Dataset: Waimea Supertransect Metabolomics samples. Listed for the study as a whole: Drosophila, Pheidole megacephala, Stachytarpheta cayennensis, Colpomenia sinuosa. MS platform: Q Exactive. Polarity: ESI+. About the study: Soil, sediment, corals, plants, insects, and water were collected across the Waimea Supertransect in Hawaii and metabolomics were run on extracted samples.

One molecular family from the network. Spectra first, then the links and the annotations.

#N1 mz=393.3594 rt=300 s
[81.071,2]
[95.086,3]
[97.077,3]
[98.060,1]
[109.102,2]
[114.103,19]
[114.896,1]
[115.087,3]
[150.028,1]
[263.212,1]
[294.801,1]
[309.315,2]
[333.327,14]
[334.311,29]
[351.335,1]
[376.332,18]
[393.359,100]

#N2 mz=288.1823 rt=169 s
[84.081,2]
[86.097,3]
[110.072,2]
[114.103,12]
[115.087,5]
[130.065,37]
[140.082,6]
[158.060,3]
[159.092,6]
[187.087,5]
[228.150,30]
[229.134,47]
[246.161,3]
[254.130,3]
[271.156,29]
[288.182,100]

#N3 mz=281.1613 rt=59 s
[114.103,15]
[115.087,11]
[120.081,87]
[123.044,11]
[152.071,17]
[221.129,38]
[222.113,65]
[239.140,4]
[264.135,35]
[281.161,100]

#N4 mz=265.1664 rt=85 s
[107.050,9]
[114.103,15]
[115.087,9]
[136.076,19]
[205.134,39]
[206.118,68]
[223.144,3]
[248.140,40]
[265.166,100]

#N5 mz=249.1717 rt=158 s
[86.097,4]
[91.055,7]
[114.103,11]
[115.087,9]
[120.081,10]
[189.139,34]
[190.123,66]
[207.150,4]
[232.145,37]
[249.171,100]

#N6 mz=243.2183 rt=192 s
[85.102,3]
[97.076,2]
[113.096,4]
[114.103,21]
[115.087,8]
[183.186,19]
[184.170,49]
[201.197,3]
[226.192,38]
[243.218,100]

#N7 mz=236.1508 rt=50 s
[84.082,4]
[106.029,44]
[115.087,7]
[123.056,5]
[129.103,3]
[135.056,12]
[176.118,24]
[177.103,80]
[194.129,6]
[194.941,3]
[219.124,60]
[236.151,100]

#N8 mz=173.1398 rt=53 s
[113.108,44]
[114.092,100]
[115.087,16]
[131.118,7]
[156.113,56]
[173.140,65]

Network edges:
N5 = N8 +C6H4 (76.032)
N4 = N8 +C6H4O (92.027)
N7 = N8 +C4HN (63.011)
N1 = N8 +C16H28 (220.220)
N2 = N5 +C2HN (39.011)
N3 = N5 +O2 (31.990)
N1 = N6 +C11H18 (150.141)

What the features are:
N8: Neutral losses: H3N (ammonia) to 156.113. [M+H]+, C7H16N4O, CC(=O)NCCCCN=C(N)N, Acetylagmatine [level 2]
N5: Ion C13H21N4O+, likely [M+H]+ of C13H20N4O; structure open. Likely class: Benzene and substituted derivatives.
N4: Ion C13H21N4O2+, likely [M+H]+ of C13H20N4O2; structure open.
N7: Ion formula probably C11H18N5O+.
N1: Ion C23H45N4O+, likely [M+H]+ of C23H44N4O; structure open.
N2: Ion C15H22N5O+, likely [M+H]+ of C15H21N5O; structure open.
N3: Ion formula probably C13H21N4O3+.
N6: Ion C12H27N4O+, likely [M+H]+ of C12H26N4O; structure open.
